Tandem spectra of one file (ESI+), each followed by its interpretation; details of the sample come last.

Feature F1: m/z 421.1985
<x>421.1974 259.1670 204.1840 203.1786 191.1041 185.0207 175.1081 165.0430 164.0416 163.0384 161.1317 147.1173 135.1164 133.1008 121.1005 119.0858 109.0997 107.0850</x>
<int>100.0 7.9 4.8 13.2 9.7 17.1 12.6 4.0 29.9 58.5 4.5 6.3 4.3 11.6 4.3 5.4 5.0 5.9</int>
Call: C24H30NaO5+; most likely C24H30O5 as [M+Na]+. No structure assigned. Class: Prenol lipids. Estimated probability 0.95. Elutes at 5.9 min.
Peak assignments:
  107.0850: C8H11+
  119.0858: C9H11+
  121.1005: C9H13+
  135.1164: C10H15+
  147.1173: C11H15+
  161.1317: C12H17+
  175.1081: C10H16NaO+
  185.0207: C9H6NaO3+
  191.1041: C10H16NaO2+
  203.1786: C15H23+
  259.1670: C15H24NaO2+ loss of C9H6O3
  421.1974: precursor
Chance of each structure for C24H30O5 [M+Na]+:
  CC(=CCCC(C)=CCOc1ccc2ccc(=O)oc2c1)CC=CC(C)(C)OO: 18%
  C=C(C)C(CCC(C)=CCCC(C)=CCOc1ccc2ccc(=O)oc2c1)OO: 15%
  something else: 67%

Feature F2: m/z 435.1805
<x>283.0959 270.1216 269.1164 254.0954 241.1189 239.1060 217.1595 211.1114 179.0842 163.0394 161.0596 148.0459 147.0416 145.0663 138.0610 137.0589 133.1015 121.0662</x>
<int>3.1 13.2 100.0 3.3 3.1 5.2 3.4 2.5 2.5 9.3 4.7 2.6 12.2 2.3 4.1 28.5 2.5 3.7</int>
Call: No confident match or formula. Elutes at 6.6 min.

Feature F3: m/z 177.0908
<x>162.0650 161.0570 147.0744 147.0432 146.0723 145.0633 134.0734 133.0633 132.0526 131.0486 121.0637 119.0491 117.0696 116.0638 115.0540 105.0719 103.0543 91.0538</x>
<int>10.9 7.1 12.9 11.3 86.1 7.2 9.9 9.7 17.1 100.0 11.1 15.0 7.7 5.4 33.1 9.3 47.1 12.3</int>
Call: The ion is C11H13O2+. Estimated probability 1.00. Elutes at 6.2 min.
Peak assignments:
  91.0538: C7H7+ loss of C4H6O2
  103.0543: C8H7+ loss of C3H6O2
  115.0540: C9H7+ loss of C2H6O2
  117.0696: C9H9+ loss of C2H4O2
  119.0491: C8H7O+ loss of C3H6O
  121.0637: C8H9O+ loss of C3H4O
  131.0486: C9H7O+ loss of C2H6O
  146.0723: C10H10O+•
  147.0432: C9H7O2+ loss of C2H6

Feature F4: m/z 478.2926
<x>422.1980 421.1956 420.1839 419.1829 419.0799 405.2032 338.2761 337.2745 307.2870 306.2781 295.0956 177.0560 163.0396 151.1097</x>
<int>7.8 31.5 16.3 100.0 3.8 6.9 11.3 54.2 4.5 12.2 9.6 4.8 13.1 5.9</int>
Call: [M+H]+ of LPE 18:2, C23H44NO7P (rule-based lipid annotation). Double-bond position and branching are not determined. Elutes at 6.8 min.
Peak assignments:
  306.2781: C20H36NO+ loss of C3H9O6P
  405.2032: C19H34O7P+ loss of C4H11N

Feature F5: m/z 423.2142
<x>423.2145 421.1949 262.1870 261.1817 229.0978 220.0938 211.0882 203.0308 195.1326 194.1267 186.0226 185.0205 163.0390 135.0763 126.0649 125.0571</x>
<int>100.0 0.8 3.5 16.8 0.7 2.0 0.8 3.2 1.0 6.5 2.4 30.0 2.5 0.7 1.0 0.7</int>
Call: C24H32NaO5+; most likely C24H32O5 as [M+Na]+. No structure assigned. Estimated probability 0.92. Elutes at 6.5 min.
Peak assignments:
  185.0205: C9H6NaO3+
  203.0308: C9H8NaO4+
  261.1817: C15H26NaO2+ loss of C9H6O3
  423.2145: precursor
Chance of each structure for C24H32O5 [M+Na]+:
  CC1(O)CCC2C(C)(C)C(O)CCC2(C)C1COc1ccc2ccc(=O)oc2c1: 7%
  10'R-karatavicinol, CC(=CCOc1ccc2ccc(=O)oc2c1)CCC=C(C)CCC(O)C(C)(C)O: 7%
  something else: 86%

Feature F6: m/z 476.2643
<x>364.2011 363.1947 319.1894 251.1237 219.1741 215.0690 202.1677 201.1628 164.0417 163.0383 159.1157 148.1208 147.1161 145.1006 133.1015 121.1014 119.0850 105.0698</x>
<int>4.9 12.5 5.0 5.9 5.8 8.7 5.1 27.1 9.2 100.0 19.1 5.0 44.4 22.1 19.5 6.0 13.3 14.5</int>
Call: C26H38NO7+; most likely C26H34O7 as [M+NH4]+. No structure assigned. Estimated probability 0.98. Elutes at 5.8 min.
Peak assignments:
  105.0698: C8H9+
  119.0850: C9H11+
  121.1014: C9H13+
  145.1006: C11H13+
  147.1161: C11H15+
  159.1157: C12H15+
  201.1628: C15H21+
  215.0690: C13H11O3+
  219.1741: C15H23O+
  319.1894: C19H27O4+ loss of C7H11NO3
  363.1947: C24H27O3+ loss of C2H11NO4

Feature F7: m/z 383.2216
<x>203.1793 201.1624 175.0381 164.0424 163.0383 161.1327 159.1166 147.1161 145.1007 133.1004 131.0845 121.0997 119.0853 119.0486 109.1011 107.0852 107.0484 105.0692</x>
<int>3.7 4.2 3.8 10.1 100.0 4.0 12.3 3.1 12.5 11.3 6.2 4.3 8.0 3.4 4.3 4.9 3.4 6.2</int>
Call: Tentative: 7-[(6-hydroxy-5,5,8a-trimethyl-2-methylidene-3,4,4a,6,7,8-hexahydro-1H-naphthalen-1-yl)methoxy]chromen-2-one (C24H30O4, [M+H]+), C=C1CCC2C(C)(C)C(O)CCC2(C)C1COc1ccc2ccc(=O)oc2c1, or a close isomer. Ambiguous: 7-[(6-hydroxy-2,5,5,8a-tetramethyl-1,4,4a,6,7,8-hexahydronaphthalen-1-yl)methoxy]chromen-2-one (CC1=CCC2C(C)(C)C(O)CCC2(C)C1COc1ccc2ccc(=O)oc2c1) fits too. Class: Phenylpropanoids and polyketides / Coumarins and derivatives. Elutes at 5.9 min.
Peak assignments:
  105.0692: C8H9+
  107.0484: C7H7O+
  107.0852: C8H11+
  109.1011: C8H13+
  119.0486: C8H7O+
  119.0853: C9H11+
  131.0845: C10H11+
  145.1007: C11H13+
  147.1161: C11H15+
  159.1166: C12H15+
  161.1327: C12H17+
  175.0381: C10H7O3+
  203.1793: C15H23+ loss of C9H8O4

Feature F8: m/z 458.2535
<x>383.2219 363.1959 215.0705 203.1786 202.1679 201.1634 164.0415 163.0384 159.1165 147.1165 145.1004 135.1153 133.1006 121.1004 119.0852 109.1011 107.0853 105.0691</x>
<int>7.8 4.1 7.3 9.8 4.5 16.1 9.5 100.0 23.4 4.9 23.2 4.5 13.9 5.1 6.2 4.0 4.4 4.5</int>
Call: C26H36NO6+; most likely C26H32O6 as [M+NH4]+. No structure assigned. Estimated probability 0.98. Elutes at 6.7 min.
Peak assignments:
  105.0691: C8H9+
  107.0853: C8H11+
  119.0852: C9H11+
  121.1004: C9H13+
  145.1004: C11H13+
  147.1165: C11H15+
  159.1165: C12H15+
  201.1634: C15H21+
  203.1786: C15H23+
  215.0705: C13H11O3+
  383.2219: C24H31O4+ loss of C2H5NO2

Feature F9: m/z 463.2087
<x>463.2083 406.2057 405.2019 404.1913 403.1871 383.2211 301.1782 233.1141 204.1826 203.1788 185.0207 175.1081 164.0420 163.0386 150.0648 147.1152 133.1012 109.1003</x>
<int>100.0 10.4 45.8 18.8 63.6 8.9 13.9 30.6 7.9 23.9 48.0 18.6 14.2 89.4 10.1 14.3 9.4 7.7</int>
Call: C26H32NaO6+; most likely C26H32O6 as [M+Na]+. No structure assigned. Estimated probability 0.99. Elutes at 6.7 min.
Peak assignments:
  109.1003: C8H13+
  175.1081: C10H16NaO+
  185.0207: C9H6NaO3+
  203.1788: C15H23+
  233.1141: C12H18NaO3+
  301.1782: C19H25O3+ loss of C7H7NaO3
  383.2211: C24H31O4+ loss of C2HNaO2
  403.1871: C24H28NaO4+ loss of C2H4O2
  405.2019: C24H30NaO4+ loss of C2H2O2
  463.2083: precursor
Chance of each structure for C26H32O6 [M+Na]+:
  CC(=O)OC(CC=C(C)C)C(C)=CC(O)CC(C)=CCOc1ccc2ccc(=O)oc2c1: 13%
  CC(=O)OC(C=C(C)C(O)CC=C(C)C)CC(C)=CCOc1ccc2ccc(=O)oc2c1: 3%
  something else: 84%

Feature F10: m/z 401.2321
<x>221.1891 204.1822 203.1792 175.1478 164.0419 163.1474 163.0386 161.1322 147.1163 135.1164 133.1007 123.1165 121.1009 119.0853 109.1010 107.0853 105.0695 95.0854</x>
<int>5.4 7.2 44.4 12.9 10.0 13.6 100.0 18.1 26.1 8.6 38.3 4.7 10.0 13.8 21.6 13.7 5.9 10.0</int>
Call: 7-[(2,6-dihydroxy-2,5,5,8a-tetramethyl-3,4,4a,6,7,8-hexahydro-1H-naphthalen-1-yl)methoxy]chromen-2-one, C24H32O5, [M+H]+, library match (level 2). SMILES CC1(O)CCC2C(C)(C)C(O)CCC2(C)C1COc1ccc2ccc(=O)oc2c1 Isomers are not excluded. Elutes at 5.9 min.
Peak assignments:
  95.0854: C7H11+
  105.0695: C8H9+
  107.0853: C8H11+
  109.1010: C8H13+
  119.0853: C9H11+
  121.1009: C9H13+
  123.1165: C9H15+
  135.1164: C10H15+
  147.1163: C11H15+
  161.1322: C12H17+
  163.1474: C12H19+
  175.1478: C13H19+
  203.1792: C15H23+ loss of C9H10O5
  221.1891: C15H25O+ loss of C9H8O4

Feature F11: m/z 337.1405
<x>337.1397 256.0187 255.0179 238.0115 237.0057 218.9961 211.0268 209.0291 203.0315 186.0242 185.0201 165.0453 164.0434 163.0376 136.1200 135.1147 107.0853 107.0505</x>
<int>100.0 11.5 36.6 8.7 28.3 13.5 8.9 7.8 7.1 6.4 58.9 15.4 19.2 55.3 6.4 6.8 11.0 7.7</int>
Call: C19H22NaO4+; most likely C19H22O4 as [M+Na]+. No structure assigned. Estimated probability 0.93. Elutes at 6.0 min.
Peak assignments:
  107.0853: C8H11+
  185.0201: C9H6NaO3+ loss of C10H16O
  203.0315: C9H8NaO4+ loss of C10H14
  337.1397: precursor

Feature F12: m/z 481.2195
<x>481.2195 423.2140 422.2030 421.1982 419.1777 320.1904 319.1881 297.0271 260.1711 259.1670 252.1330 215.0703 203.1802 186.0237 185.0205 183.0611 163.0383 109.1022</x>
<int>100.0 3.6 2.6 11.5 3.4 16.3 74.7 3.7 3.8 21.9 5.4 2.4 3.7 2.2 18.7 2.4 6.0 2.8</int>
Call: C26H34NaO7+; most likely C26H34O7 as [M+Na]+. No structure assigned. Estimated probability 0.96. Elutes at 6.5 min.
Peak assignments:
  185.0205: C9H6NaO3+
  259.1670: C15H24NaO2+
  319.1881: C17H28NaO4+ loss of C9H6O3
  421.1982: C24H30NaO5+ loss of C2H4O2
  423.2140: C24H32NaO5+ loss of C2H2O2
  481.2195: precursor

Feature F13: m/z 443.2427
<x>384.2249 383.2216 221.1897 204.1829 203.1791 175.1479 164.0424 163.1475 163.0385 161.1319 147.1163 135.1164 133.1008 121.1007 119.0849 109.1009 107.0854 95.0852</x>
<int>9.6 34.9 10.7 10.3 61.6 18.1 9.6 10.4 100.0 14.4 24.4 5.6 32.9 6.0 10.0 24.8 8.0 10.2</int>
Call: [M+H]+ of 3-O-Acetylepisamarcandin (C26H34O6); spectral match. CC(=O)OC1CCC2(C)C(COc3ccc4ccc(=O)oc4c3)C(C)(O)CCC2C1(C)C. (Coumarins and derivatives). Elutes at 6.5 min.
Peak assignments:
  95.0852: C7H11+
  107.0854: C8H11+
  109.1009: C8H13+
  119.0849: C9H11+
  121.1007: C9H13+
  135.1164: C10H15+
  147.1163: C11H15+
  161.1319: C12H17+
  163.1475: C12H19+
  175.1479: C13H19+
  203.1791: C15H23+
  383.2216: C24H31O4+ loss of C2H4O2

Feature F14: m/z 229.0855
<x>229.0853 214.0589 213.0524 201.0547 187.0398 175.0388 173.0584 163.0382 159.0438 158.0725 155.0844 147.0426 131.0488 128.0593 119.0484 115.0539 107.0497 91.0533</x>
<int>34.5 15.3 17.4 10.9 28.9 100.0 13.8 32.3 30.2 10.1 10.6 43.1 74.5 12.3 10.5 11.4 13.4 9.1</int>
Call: C14H13O3+; most likely C14H12O3 as [M+H]+. No structure assigned. Estimated probability 0.92. Elutes at 6.0 min.
Peak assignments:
  91.0533: C7H7+ loss of C7H6O3
  107.0497: C7H7O+ loss of C7H6O2
  115.0539: C9H7+ loss of C5H6O3
  119.0484: C8H7O+ loss of C6H6O2
  131.0488: C9H7O+ loss of C5H6O2
  155.0844: C12H11+ loss of C2H2O3
  158.0725: C11H10O+•
  159.0438: C10H7O2+ loss of C4H6O
  173.0584: C11H9O2+ loss of C3H4O
  175.0388: C10H7O3+ loss of C4H6
  201.0547: C12H9O3+ loss of C2H4
  229.0853: precursor
Chance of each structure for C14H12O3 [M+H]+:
  Seselin, CC1(C)C=Cc2c(ccc3ccc(=O)oc23)O1: 18%
  Xanthyletin, CC1(C)C=Cc2cc3ccc(=O)oc3cc2O1: 11%
  something else: 71%

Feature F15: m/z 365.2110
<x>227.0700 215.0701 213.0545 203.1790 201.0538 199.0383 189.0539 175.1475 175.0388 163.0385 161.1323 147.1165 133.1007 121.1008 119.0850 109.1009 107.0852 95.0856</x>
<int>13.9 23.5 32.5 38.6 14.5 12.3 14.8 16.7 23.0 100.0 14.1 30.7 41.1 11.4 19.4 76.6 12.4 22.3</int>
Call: 7-[(6-hydroxy-5,5,8a-trimethyl-2-methylidene-3,4,4a,6,7,8-hexahydro-1H-naphthalen-1-yl)methoxy]chromen-2-one, C24H30O4, [M+H-H2O]+, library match (level 2). SMILES C=C1CCC2C(C)(C)C(O)CCC2(C)C1COc1ccc2ccc(=O)oc2c1. (Phenylpropanoids and polyketides / Coumarins and derivatives). Elutes at 6.5 min.
Peak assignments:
  95.0856: C7H11+
  107.0852: C8H11+
  109.1009: C8H13+
  119.0850: C9H11+
  121.1008: C9H13+
  147.1165: C11H15+
  161.1323: C12H17+
  175.0388: C10H7O3+ from *COc1ccc2ccc(=O)oc2c1
  175.1475: C13H19+ loss of C11H10O3
  189.0539: C11H9O3+ loss of C13H20
  199.0383: C12H7O3+ loss of C12H22
  201.0538: C12H9O3+ loss of C12H20
  203.1790: C15H23+ loss of C9H6O3
  213.0545: C13H9O3+ loss of C11H20
  215.0701: C13H11O3+ loss of C11H18
  227.0700: C14H11O3+ loss of C10H18

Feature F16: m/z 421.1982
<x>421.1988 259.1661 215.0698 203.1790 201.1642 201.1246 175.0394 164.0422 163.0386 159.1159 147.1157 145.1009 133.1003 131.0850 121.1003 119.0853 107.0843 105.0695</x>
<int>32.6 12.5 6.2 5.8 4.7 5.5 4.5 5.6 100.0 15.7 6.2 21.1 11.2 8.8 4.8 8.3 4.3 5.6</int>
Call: C24H30NaO5+; most likely C24H30O5 as [M+Na]+. No structure assigned. Estimated probability 0.93. Elutes at 6.7 min.
Peak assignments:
  105.0695: C8H9+
  107.0843: C8H11+
  119.0853: C9H11+
  121.1003: C9H13+
  131.0850: C10H11+
  145.1009: C11H13+
  147.1157: C11H15+
  159.1159: C12H15+
  175.0394: C10H7O3+
  201.1246: C12H18NaO+
  201.1642: C15H21+
  203.1790: C15H23+
  215.0698: C13H11O3+
  259.1661: C15H24NaO2+ loss of C9H6O3
  421.1988: precursor

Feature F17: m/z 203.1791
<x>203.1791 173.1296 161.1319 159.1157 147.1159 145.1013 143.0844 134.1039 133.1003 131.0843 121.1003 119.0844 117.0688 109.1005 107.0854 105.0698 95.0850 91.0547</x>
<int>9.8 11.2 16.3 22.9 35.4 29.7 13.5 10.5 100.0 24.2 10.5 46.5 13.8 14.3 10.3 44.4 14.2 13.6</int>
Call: The ion is C15H23+. Estimated probability 1.00. Elutes at 5.9 min.
Peak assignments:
  91.0547: C7H7+ loss of C8H16
  95.0850: C7H11+ loss of C8H12
  105.0698: C8H9+ loss of C7H14
  107.0854: C8H11+ loss of C7H12
  109.1005: C8H13+ loss of C7H10
  117.0688: C9H9+ loss of C6H14
  119.0844: C9H11+ loss of C6H12
  121.1003: C9H13+ loss of C6H10
  131.0843: C10H11+ loss of C5H12
  145.1013: C11H13+ loss of C4H10
  147.1159: C11H15+ loss of C4H8
  159.1157: C12H15+ loss of C3H8
  161.1319: C12H17+ loss of C3H6
  203.1791: precursor

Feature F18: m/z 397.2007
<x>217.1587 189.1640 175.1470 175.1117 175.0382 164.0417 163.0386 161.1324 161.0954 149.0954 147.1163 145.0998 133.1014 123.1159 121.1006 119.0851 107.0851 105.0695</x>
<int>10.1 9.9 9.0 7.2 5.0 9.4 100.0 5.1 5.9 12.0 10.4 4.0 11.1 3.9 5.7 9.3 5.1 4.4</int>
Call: Level 3: related to the [M+H]+ ion of 7-[(6-hydroxy-2,5,5,8a-tetramethyl-1,4,4a,6,7,8-hexahydronaphthalen-1-yl)methoxy]chromen-2-one, CC1=CCC2C(C)(C)C(O)CCC2(C)C1COc1ccc2ccc(=O)oc2c1, with +O -H2 (+13.9793 Da). Formula C24H28O5, [M+H]+. The scaffold is a hypothesis. Elutes at 5.7 min.
Peak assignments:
  105.0695: C8H9+
  107.0851: C8H11+
  119.0851: C9H11+
  121.1006: C9H13+
  123.1159: C9H15+
  145.0998: C11H13+
  147.1163: C11H15+
  149.0954: C10H13O+
  161.0954: C11H13O+
  161.1324: C12H17+
  175.0382: C10H7O3+
  175.1117: C12H15O+
  217.1587: C15H21O+ loss of C9H8O4

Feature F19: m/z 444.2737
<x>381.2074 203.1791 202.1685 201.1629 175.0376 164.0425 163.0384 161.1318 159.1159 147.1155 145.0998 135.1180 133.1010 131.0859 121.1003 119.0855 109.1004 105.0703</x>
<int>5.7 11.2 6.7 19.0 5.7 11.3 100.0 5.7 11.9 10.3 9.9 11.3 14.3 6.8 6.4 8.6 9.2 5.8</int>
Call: C26H38NO5+; most likely C26H34O5 as [M+NH4]+. No structure assigned. Estimated probability 0.95. Elutes at 6.8 min.
Peak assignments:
  105.0703: C8H9+
  109.1004: C8H13+
  119.0855: C9H11+
  121.1003: C9H13+
  131.0859: C10H11+
  145.0998: C11H13+
  147.1155: C11H15+
  159.1159: C12H15+
  161.1318: C12H17+
  175.0376: C10H7O3+
  201.1629: C15H21+
  203.1791: C15H23+

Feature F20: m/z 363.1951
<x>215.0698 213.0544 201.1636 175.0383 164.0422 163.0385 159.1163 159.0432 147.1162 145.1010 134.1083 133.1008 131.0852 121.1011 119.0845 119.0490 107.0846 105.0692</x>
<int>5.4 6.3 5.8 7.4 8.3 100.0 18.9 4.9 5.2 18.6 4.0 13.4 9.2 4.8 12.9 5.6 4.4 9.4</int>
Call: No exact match. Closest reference: 7-[(6-hydroxy-2,5,5,8a-tetramethyl-1,4,4a,6,7,8-hexahydronaphthalen-1-yl)methoxy]chromen-2-one, CC1=CCC2C(C)(C)C(O)CCC2(C)C1COc1ccc2ccc(=O)oc2c1 ([M+H-H2O]+ 365.2111), shifted by -2.0157 (-H2). That gives C24H27O3+. The scaffold is a hypothesis. Elutes at 6.7 min.
Peak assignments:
  105.0692: C8H9+
  107.0846: C8H11+
  119.0490: C8H7O+
  119.0845: C9H11+
  121.1011: C9H13+
  131.0852: C10H11+
  145.1010: C11H13+
  147.1162: C11H15+
  159.0432: C10H7O2+
  159.1163: C12H15+
  175.0383: C10H7O3+ loss of C14H20
  201.1636: C15H21+ loss of C9H6O3
  213.0544: C13H9O3+ loss of C11H18
  215.0698: C13H11O3+ loss of C11H16

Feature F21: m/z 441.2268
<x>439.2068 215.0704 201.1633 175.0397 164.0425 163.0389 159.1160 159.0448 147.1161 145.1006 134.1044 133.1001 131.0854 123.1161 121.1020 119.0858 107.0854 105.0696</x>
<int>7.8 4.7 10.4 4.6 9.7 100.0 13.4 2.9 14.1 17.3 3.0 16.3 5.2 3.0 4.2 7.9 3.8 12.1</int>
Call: C26H33O6+; most likely C26H32O6 as [M+H]+. No structure assigned. Estimated probability 0.88. Elutes at 5.8 min.
Peak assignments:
  105.0696: C8H9+
  119.0858: C9H11+
  131.0854: C10H11+
  145.1006: C11H13+
  147.1161: C11H15+
  159.1160: C12H15+
  201.1633: C15H21+
  215.0704: C13H11O3+

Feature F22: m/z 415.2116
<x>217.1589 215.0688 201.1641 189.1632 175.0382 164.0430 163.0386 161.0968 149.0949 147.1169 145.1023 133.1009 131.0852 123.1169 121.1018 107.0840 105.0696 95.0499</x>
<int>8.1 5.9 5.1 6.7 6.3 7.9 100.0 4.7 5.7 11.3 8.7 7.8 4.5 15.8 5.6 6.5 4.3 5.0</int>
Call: The ion is C24H31O6+. Estimated probability 1.00. Elutes at 5.7 min.
Peak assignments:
  95.0499: C6H7O+
  105.0696: C8H9+
  121.1018: C9H13+
  123.1169: C9H15+
  131.0852: C10H11+
  147.1169: C11H15+
  149.0949: C10H13O+
  175.0382: C10H7O3+
  189.1632: C14H21+
  201.1641: C15H21+
  215.0688: C13H11O3+
  217.1589: C15H21O+ loss of C9H10O5

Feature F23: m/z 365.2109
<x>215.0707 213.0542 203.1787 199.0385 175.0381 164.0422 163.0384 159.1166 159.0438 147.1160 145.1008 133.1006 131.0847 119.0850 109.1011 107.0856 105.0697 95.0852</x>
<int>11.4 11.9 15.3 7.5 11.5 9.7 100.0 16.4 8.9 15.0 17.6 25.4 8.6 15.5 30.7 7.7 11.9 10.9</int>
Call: The ion is C24H29O3+. Estimated probability 1.00. Elutes at 5.9 min.
Peak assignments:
  95.0852: C7H11+
  105.0697: C8H9+
  107.0856: C8H11+
  109.1011: C8H13+
  119.0850: C9H11+
  131.0847: C10H11+
  145.1008: C11H13+
  147.1160: C11H15+
  159.0438: C10H7O2+
  159.1166: C12H15+
  175.0381: C10H7O3+ loss of C14H22
  199.0385: C12H7O3+ loss of C12H22
  203.1787: C15H23+ loss of C9H6O3
  213.0542: C13H9O3+ loss of C11H20
  215.0707: C13H11O3+ loss of C11H18

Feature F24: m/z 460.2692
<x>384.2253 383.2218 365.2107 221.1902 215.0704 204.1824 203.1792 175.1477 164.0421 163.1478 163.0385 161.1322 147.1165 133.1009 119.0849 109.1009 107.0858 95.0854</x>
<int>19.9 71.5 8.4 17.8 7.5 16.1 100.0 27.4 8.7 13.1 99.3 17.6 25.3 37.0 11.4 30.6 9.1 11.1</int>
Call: [M+NH4]+, C26H34O6, CC(=O)OC1CCC2(C)C(COc3ccc4ccc(=O)oc4c3)C(C)(O)CCC2C1(C)C, 3-O-Acetylepisamarcandin [level 2] Stereochemistry is not determined. Class: Phenylpropanoids and polyketides > Coumarins and derivatives. Elutes at 6.5 min.
Peak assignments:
  95.0854: C7H11+
  107.0858: C8H11+
  109.1009: C8H13+
  119.0849: C9H11+
  147.1165: C11H15+
  161.1322: C12H17+
  163.1478: C12H19+
  175.1477: C13H19+
  203.1792: C15H23+
  215.0704: C13H11O3+
  221.1902: C15H25O+
  365.2107: C24H29O3+ loss of C2H9NO3
  383.2218: C24H31O4+ loss of C2H7NO2

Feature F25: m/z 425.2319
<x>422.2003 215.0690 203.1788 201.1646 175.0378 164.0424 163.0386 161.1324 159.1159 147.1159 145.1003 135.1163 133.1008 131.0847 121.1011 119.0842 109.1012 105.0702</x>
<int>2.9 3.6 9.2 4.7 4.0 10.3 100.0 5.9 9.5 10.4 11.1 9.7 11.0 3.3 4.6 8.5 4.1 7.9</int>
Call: C26H33O5+; most likely C26H32O5 as [M+H]+. No structure assigned. Class: Prenol lipids. Estimated probability 0.82. Elutes at 6.7 min.
Peak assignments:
  105.0702: C8H9+
  109.1012: C8H13+
  121.1011: C9H13+
  135.1163: C10H15+
  145.1003: C11H13+
  147.1159: C11H15+
  159.1159: C12H15+
  161.1324: C12H17+
  175.0378: C10H7O3+
  203.1788: C15H23+
Chance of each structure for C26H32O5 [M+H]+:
  CC(=O)OC1CCC(C)=C(CCC(C)=CCOc2ccc3ccc(=O)oc3c2)C1(C)C: 19%
  C=C1CCC2C(C)(C)C(OC(C)=O)CCC2(C)C1COc1ccc2ccc(=O)oc2c1: 16%
  C=C1CCC2C(C)(C)C(OC(C)=O)CCC2(C)C1COc1ccc2oc(=O)ccc2c1: 3%
  something else: 62%

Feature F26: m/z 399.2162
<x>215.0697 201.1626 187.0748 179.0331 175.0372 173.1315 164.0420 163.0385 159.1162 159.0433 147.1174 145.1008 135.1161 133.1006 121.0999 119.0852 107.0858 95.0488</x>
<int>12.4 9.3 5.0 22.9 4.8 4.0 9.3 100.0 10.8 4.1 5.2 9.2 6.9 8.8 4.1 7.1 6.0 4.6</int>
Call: C24H31O5+; most likely C24H30O5 as [M+H]+. No structure assigned. Class: Coumarins and derivatives. Estimated probability 0.92. Elutes at 6.3 min.
Peak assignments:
  95.0488: C6H7O+
  107.0858: C8H11+
  119.0852: C9H11+
  121.0999: C9H13+
  135.1161: C10H15+
  145.1008: C11H13+
  147.1174: C11H15+
  159.0433: C10H7O2+
  159.1162: C12H15+
  173.1315: C13H17+
  179.0331: C9H7O4+
  187.0748: C12H11O2+
  201.1626: C15H21+ loss of C9H10O5
  215.0697: C13H11O3+ loss of C11H20O2
Chance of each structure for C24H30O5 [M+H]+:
  Gumosin, CC1(O)C=CC2C(C)(C)C(O)CCC2(C)C1COc1ccc2ccc(=O)oc2c1: 5%
  C=C(C)C(CCC(C)=CCCC(C)=CCOc1ccc2ccc(=O)oc2c1)OO: 4%
  CC(=CCCC(C)=CCOc1ccc2ccc(=O)oc2c1)CC=CC(C)(C)OO: 4%
  something else: 87%

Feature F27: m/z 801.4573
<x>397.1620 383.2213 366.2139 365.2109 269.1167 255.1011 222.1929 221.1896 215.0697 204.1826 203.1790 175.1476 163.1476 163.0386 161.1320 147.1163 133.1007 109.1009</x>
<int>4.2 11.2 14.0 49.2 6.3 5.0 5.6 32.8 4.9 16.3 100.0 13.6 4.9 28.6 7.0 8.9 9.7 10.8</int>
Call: The ion is C48H65O10+. Estimated probability 0.99. Elutes at 5.9 min.
Peak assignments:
  109.1009: C8H13+
  147.1163: C11H15+
  161.1320: C12H17+
  163.1476: C12H19+
  175.1476: C13H19+
  203.1790: C15H23+
  215.0697: C13H11O3+
  221.1896: C15H25O+
  255.1011: C16H15O3+
  269.1167: C17H17O3+
  365.2109: C24H29O3+
  383.2213: C24H31O4+
Chance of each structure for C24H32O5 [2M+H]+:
  CC1(O)CCC2C(C)(C)C(O)CCC2(C)C1COc1ccc2ccc(=O)oc2c1: 30%
  CC1(O)CC2CC(C)(CCC(O)C2(C)C)C1COc1ccc2ccc(=O)oc2c1: 10%
  something else: 60%

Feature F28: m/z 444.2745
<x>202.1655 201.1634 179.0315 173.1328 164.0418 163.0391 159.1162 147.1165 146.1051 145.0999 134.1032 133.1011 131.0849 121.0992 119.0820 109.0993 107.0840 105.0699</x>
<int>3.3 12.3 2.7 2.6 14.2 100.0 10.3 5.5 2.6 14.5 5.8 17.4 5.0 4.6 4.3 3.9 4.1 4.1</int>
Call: C26H38NO5+; most likely C26H34O5 as [M+NH4]+. No structure assigned. Estimated probability 0.96. Elutes at 6.4 min.
Peak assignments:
  105.0699: C8H9+
  131.0849: C10H11+
  145.0999: C11H13+
  147.1165: C11H15+
  159.1162: C12H15+
  201.1634: C15H21+

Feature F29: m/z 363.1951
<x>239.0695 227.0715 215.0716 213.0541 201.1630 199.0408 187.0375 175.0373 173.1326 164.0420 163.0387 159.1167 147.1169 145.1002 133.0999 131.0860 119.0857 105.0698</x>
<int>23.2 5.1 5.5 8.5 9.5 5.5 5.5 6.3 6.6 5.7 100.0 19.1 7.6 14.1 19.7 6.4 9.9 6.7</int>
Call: The ion is C24H27O3+. Estimated probability 0.99. Elutes at 5.8 min.
Peak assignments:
  105.0698: C8H9+
  119.0857: C9H11+
  131.0860: C10H11+
  145.1002: C11H13+
  147.1169: C11H15+
  159.1167: C12H15+
  173.1326: C13H17+ loss of C11H10O3
  187.0375: C11H7O3+ loss of C13H20
  201.1630: C15H21+ loss of C9H6O3
  213.0541: C13H9O3+ loss of C11H18
  239.0695: C15H11O3+ loss of C9H16

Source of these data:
Source given for the study: food metagenome
Acquired on: maXis
Setting: solid material, frozen
Method: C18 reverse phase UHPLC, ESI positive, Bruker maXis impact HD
Material: Asafoetida_powder
Extract: ethanol-water (19:1)
Food category: food_source_plant
Data set: GFOP - Food - Beverage - Data set 1
